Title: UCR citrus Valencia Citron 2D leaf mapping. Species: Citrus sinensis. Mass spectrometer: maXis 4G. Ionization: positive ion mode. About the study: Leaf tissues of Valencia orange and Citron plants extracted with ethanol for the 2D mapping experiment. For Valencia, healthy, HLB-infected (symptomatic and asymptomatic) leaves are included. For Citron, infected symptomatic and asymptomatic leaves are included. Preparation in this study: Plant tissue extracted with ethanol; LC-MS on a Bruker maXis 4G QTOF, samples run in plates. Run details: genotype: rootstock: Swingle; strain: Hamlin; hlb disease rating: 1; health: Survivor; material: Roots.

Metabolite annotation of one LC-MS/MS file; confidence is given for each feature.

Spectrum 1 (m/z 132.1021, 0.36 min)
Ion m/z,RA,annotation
86.0977,46,C5H12N+ (CH2O2 lost)
87.0527,3,
90.0547,4,C3H8NO2+ (C3H6 lost)
113.9656,4,
121.9615,3,
132.1024,100,C6H14NO2+ (precursor)
Annotation: C6H14NO2+; most likely C6H13NO2 as [M+H]+. No structure assigned. Likely class: Carboxylic acids and derivatives. Confidence 0.99.
Candidates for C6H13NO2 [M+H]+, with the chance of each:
Leucine, CC(C)CC(N)C(=O)O 0.50
2-(propylamino)propanoic acid, CCCNC(C)C(=O)O 0.04
2-(propan-2-ylamino)propanoic acid, CC(C)NC(C)C(=O)O 0.04
other 0.42

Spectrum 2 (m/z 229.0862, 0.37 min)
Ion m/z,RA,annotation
88.9094,1,
128.0639,1,
129.0669,1,
131.0492,1,C9H7O+ (C5H6O2 lost)
140.9897,1,
141.9605,2,
147.0443,1,C9H7O2+ (C5H6O lost)
149.0629,1,
155.0655,1,
158.0740,1,
159.0426,2,
159.9669,2,
165.0696,1,C13H9+ (CH2O2 + H2O lost)
168.1170,1,
175.0382,10,C10H7O3+ (C4H6 lost)
176.0384,1,
185.9855,1,
186.9901,1,
187.0378,3,C11H7O3+ (C3H6 lost)
188.0831,1,
190.0558,1,
197.0574,1,
198.9787,1,
199.0343,1,
200.0822,1,
201.0552,2,C12H9O3+ (C2H4 lost)
202.0668,1,
205.0004,1,
208.0069,1,
211.0771,1,C14H11O2+ (H2O lost)
211.9903,1,
212.9734,1,
213.0525,5,
214.0612,4,
225.2624,1,
229.0861,100,C14H13O3+ (precursor)
Annotation: Composition C14H13O3+; not identified further. Confidence 0.99.
Candidates, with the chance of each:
Marmesin, CC(C)(O)C1Cc2cc3ccc(=O)oc3cc2O1 as [M+H-H2O]+ 0.30
angenomalin, C=C(C)C1Cc2c(ccc3ccc(=O)oc23)O1 as [M+H]+ 0.18
2-prop-1-en-2-yl-2,3-dihydrofuro[2,3-g]chromen-6-one, C=C(C)C1Cc2cc3oc(=O)ccc3cc2O1 as [M+H]+ 0.07
other 0.45

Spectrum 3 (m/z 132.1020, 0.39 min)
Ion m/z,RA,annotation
86.0971,82,C5H12N+ (CH2O2 lost)
88.0381,4,C3H6NO2+ (C3H8 lost)
116.9647,3,
132.1023,100,C6H14NO2+ (precursor)
Annotation: C6H14NO2+; most likely C6H13NO2 as [M+H]+. No structure assigned. Likely class: Carboxylic acids and derivatives. Confidence 0.99.
Candidates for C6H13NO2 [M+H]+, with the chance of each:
Leucine, CC(C)CC(N)C(=O)O 0.49
Isoleucine, CCC(C)C(N)C(=O)O 0.06
other 0.45

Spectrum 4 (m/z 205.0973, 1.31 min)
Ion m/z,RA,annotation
118.0642,6,C8H8N+ (C3H5NO2 lost)
132.0791,4,
144.0802,5,C10H10N+ (CH3NO2 lost)
146.0592,17,C9H8NO+ (C2H5NO lost)
159.0898,5,
188.0707,100,C11H10NO2+ (NH3 lost)
189.0741,7,
205.0992,25,C11H13N2O2+ (precursor)
Annotation: Neutral formula C11H12N2O2 ([M+H]+); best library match Tryptophan, SMILES C(N)(Cc1c[nH]c2ccccc12)C(=O)O. Alternative with the same formula: O=C(O)CNCc1c[nH]c2ccccc12.

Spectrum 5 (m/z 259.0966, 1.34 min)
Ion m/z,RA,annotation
86.0947,2,
116.0691,2,
119.0484,2,C8H7O+ (C7H8O3 lost)
135.0025,2,
142.9886,2,
143.0875,2,
147.0441,12,C9H7O2+ (C6H8O2 lost)
148.0478,2,
159.1174,2,C12H15+ (C3O4 lost)
161.0624,2,
173.0598,4,C11H9O2+ (C4H6O2 lost)
173.1082,3,
174.0331,3,
175.0322,3,
177.0541,4,C10H9O3+ (C5H6O lost)
189.0550,3,C11H9O3+ (C4H6O lost)
193.0152,3,
198.0568,2,
198.1178,3,
201.0579,3,
202.0257,5,
205.0521,5,
209.0371,2,
213.0315,2,
214.0966,2,
217.0473,10,
217.0914,5,
218.0569,4,
224.0922,3,
225.0937,2,
226.0620,2,
227.0702,13,C14H11O3+ (CH4O lost)
229.0495,31,C13H9O4+ (C2H6 lost)
243.0693,4,
244.0464,4,
259.0970,100,C15H15O4+ (precursor)
Annotation: Composition C15H15O4+; not identified further. Confidence 0.99.
Candidates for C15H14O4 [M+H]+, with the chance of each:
5-Methoxyseselin, COc1cc2c(c3oc(=O)ccc13)C=CC(C)(C)O2 0.13
Alloxanthoxyletin, COc1cc2oc(=O)ccc2c2c1C=CC(C)(C)O2 0.04
other 0.83

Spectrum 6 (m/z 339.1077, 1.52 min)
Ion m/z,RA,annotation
95.0473,3,
119.0479,12,C8H7O+
120.0508,3,
147.0440,100,C9H7O2+ (C7H12O6 lost)
148.0496,5,
175.0381,3,
179.0346,4,
222.1261,3,
235.0226,4,
237.0238,4,
246.0414,4,
285.1080,4,
337.1043,37,
337.1717,4,
Annotation: C16H19O8+; most likely C16H18O8 as [M+H]+. No structure assigned. Confidence 0.90.

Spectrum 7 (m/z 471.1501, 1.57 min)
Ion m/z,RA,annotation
85.0283,5,C4H5O2+
129.0548,6,C6H9O3+
163.0392,100,C9H7O3+
164.0421,9,
325.0914,69,C15H17O8+ (C6H10O4 lost)
326.0952,11,
Annotation: C21H27O12+; most likely C21H26O12 as [M+H]+. No structure assigned. Confidence 0.98.
Candidates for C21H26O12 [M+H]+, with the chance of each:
CC1OC(OCC2OC(Oc3ccc4ccc(=O)oc4c3)C(O)C(O)C2O)C(O)C(O)C1O 0.43
CC1OC(OC2C(Oc3ccc4ccc(=O)oc4c3)OC(CO)C(O)C2O)C(O)C(O)C1O 0.06
other 0.51

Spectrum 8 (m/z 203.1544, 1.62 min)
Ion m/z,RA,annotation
144.0807,100,C10H10N+ (C3H9N lost)
145.0844,10,
203.1543,72,C13H19N2+ (precursor)
Annotation: Composition C13H19N2+; not identified further. Likely class: Indoles and derivatives. Confidence 1.00.
Candidates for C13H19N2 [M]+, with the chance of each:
N,N,N-trimethyltryptamine, C[N+](C)(C)CCc1c[nH]c2ccccc12 0.30
other 0.70

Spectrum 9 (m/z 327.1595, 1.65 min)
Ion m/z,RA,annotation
91.0524,4,
119.0565,8,
127.0023,8,C5H3O4+
127.0312,5,
143.0780,4,
145.0501,5,C6H9O4+ (C14H14 lost)
146.0931,5,
164.0433,4,
178.0401,5,
189.0524,4,
193.0306,4,
206.0489,5,
211.0617,4,
214.0618,8,
225.0980,7,
227.0392,6,
227.0762,5,
239.0721,18,C15H11O3+ (C5H12O lost)
241.0466,4,
243.0917,4,
253.0852,5,C16H13O3+ (C4H10O lost)
255.0662,22,C15H11O4+ (C5H12 lost)
256.0899,6,
259.0767,4,
259.0993,4,
261.1175,6,
267.2618,4,
271.0978,37,C16H15O4+ (C4H8 lost)
285.0486,4,
285.1143,10,C17H17O4+ (C3H6 lost)
295.1488,4,
297.1119,28,C18H17O4+ (C2H6 lost)
303.9796,7,
304.9293,5,
310.0360,5,
327.1595,100,C20H23O4+ (precursor)
Annotation: Composition C20H23O4+; not identified further. Confidence 0.98.

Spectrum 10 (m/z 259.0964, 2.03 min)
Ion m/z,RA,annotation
128.0611,3,
132.0156,2,
143.0835,2,
146.0383,2,
147.0411,2,
171.0796,3,C12H11O+ (C3H4O3 lost)
172.0032,2,
172.0607,2,
174.0322,2,
176.0731,2,
177.0546,4,C10H9O3+ (C5H6O lost)
189.0530,6,C11H9O3+ (C4H6O lost)
190.0607,1,
196.0751,2,
201.0565,5,C12H9O3+ (C3H6O lost)
202.0857,2,
205.0488,13,C11H9O4+ (C4H6 lost)
206.0546,3,
206.9419,2,
212.0795,3,
215.0291,1,
216.0861,2,
217.0500,10,C12H9O4+ (C3H6 lost)
218.0855,3,
222.0470,2,
227.0706,6,C14H11O3+ (CH4O lost)
229.0492,14,C13H9O4+ (C2H6 lost)
229.0852,2,C14H13O3+ (CH2O lost)
230.0567,5,
231.0995,3,
234.9158,2,
242.1201,3,
243.0994,4,
243.8474,2,
244.0818,3,
259.0951,100,C15H15O4+ (precursor)
Annotation: Composition C15H15O4+; not identified further. Confidence 0.99.

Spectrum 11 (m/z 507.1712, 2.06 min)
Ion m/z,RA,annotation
141.0530,5,
145.0531,4,
165.0546,14,C9H9O3+
175.0406,5,C10H7O3+
183.0653,100,C9H11O4+
184.0697,11,
207.0669,16,C11H11O4+
208.0713,4,
345.1170,10,C15H21O9+ (C6H10O5 lost)
369.1172,4,
Annotation: C21H31O14+; most likely C21H30O14 as [M+H]+. No structure assigned. Likely class: Organooxygen compounds. Confidence 0.98.

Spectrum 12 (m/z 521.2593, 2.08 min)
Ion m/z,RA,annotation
121.0285,11,C7H5O2+
121.0638,10,C8H9O+
121.1018,5,C9H13+
122.0624,3,
133.1022,3,
135.0821,4,
138.0922,5,
149.0954,16,C10H13O+
149.1293,4,
151.1182,4,
163.1494,6,C12H19+
173.1324,4,
191.1435,21,C13H19O+
192.1472,5,
205.0849,4,
209.1541,100,C13H21O2+
210.1580,11,
223.0964,37,C12H15O4+
224.0999,5,
227.1633,41,C13H23O3+
228.1681,4,
237.1524,3,
357.1934,3,
371.2094,6,C19H31O7+ (C5H10O5 lost)
385.1513,7,
389.2115,3,
518.2297,4,
519.2451,4,
Annotation: C24H41O12+; most likely C24H40O12 as [M+H]+. No structure assigned. Likely class: Fatty Acyls. Confidence 0.95.

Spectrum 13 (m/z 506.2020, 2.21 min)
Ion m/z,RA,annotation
119.0497,5,C8H7O+
121.0652,12,C8H9O+
138.0916,13,C8H12NO+
147.0444,8,C9H7O2+
175.0392,22,C10H7O3+
207.0655,100,C11H11O4+
208.0682,13,
351.1032,3,
369.1165,10,C17H21O9+ (C8H11NO lost)
506.2024,37,C25H32NO10+ (precursor)
Annotation: C25H32NO10+; most likely C25H31NO10 as [M+H]+. No structure assigned. Confidence 0.98.
Candidates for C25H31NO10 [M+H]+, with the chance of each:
COc1cc(C=CC(=O)OCC2OC(Oc3ccc(CCN)cc3)C(O)C(O)C2O)cc(OC)c1O (in silico) 0.19
other 0.81

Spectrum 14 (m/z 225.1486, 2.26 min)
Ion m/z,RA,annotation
95.0870,15,C7H11+ (C6H10O3 lost)
109.0995,3,
111.0800,8,C7H11O+ (C6H10O2 lost)
119.0828,4,
121.1009,4,
123.0798,11,C8H11O+ (C5H10O2 lost)
135.0804,3,
135.1161,11,C10H15+ (C3H6O3 lost)
137.1329,6,C10H17+ (C3H4O3 lost)
141.0554,3,
147.0813,4,C10H11O+ (C3H10O2 lost)
147.1144,7,
151.0750,7,C9H11O2+ (C4H10O lost)
151.1162,5,
161.1335,17,C12H17+ (CH2O2 + H2O lost)
162.1400,4,
165.0942,4,
179.1422,35,C12H19O+ (CH2O2 lost)
189.1271,8,C13H17O+ (2 H2O lost)
207.1388,97,C13H19O2+ (H2O lost)
208.1406,21,
225.1490,100,C13H21O3+ (precursor)
Annotation: Composition C13H21O3+; not identified further. Possibly formed in the source. Confidence 1.00.

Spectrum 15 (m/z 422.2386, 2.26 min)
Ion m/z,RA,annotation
123.0796,8,C8H11O+
127.0404,4,C6H7O3+
145.0482,4,C6H9O4+
147.1178,6,C11H15+
179.1426,15,C12H19O+
189.1302,8,
207.1369,50,C13H19O2+
208.1407,4,
225.1475,100,C13H21O3+ (C6H15NO6 lost)
226.1538,11,
243.1583,72,C13H23O4+ (C6H13NO5 lost)
244.1621,8,
299.1186,4,
422.2379,5,C19H36NO9+ (precursor)
Annotation: C19H36NO9+; most likely C19H32O9 as [M+NH4]+. No structure assigned. Confidence 0.95.

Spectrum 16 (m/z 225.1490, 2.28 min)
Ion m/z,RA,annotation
85.0642,4,C5H9O+ (C8H12O2 lost)
93.0691,8,C7H9+ (C6H12O3 lost)
95.0485,6,C6H7O+ (C7H14O2 lost)
95.0852,22,C7H11+ (C6H10O3 lost)
99.0890,6,
107.0873,5,
111.0788,4,
120.9723,3,
123.0791,13,C8H11O+ (C5H10O2 lost)
132.0419,4,
135.0752,3,
147.0786,4,
147.1186,7,
151.0771,3,
155.0716,8,C8H11O3+ (C5H10 lost)
159.9721,6,
160.9683,4,
161.1098,4,
161.1322,10,C12H17+ (CH2O2 + H2O lost)
165.0945,9,
165.1208,4,
169.0852,6,C9H13O3+ (C4H8 lost)
179.1157,4,
179.1444,41,C12H19O+ (CH2O2 lost)
181.1335,4,
182.9798,4,
189.0567,18,
189.1321,9,
195.0472,4,
207.1389,92,C13H19O2+ (H2O lost)
208.1430,16,
215.0322,6,
217.0663,7,
225.1495,100,C13H21O3+ (precursor)
Annotation: Composition C13H21O3+; not identified further. Possibly formed in the source. Confidence 1.00.

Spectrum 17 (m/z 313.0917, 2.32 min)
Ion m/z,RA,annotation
105.0328,3,
125.0600,5,C7H9O2+ (C7H8O6 lost)
145.0464,4,
149.0565,12,
151.0401,100,C8H7O3+ (C6H10O5 lost)
152.0397,5,
169.0486,4,C8H9O4+ (C6H8O4 lost)
193.0130,3,
269.0280,3,
295.0746,5,
313.0889,17,C14H17O8+ (precursor)
Annotation: Composition C14H17O8+; not identified further. Confidence 0.99.

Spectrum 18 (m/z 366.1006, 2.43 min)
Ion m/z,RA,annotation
175.0421,13,C7H11O3S+ (C10H9NO3 lost)
187.0377,9,C11H7O3+ (C6H13NO3S lost)
188.0427,4,
203.0701,100,C12H11O3+ (C5H9NO3S lost)
204.0756,17,
245.0810,25,C14H13O4+ (C3H7NO2S lost)
246.0852,5,
366.1027,34,C17H20NO6S+ (precursor)
Annotation: Composition C17H20NO6S+; not identified further. Likely class: Coumarins and derivatives. Confidence 0.98.
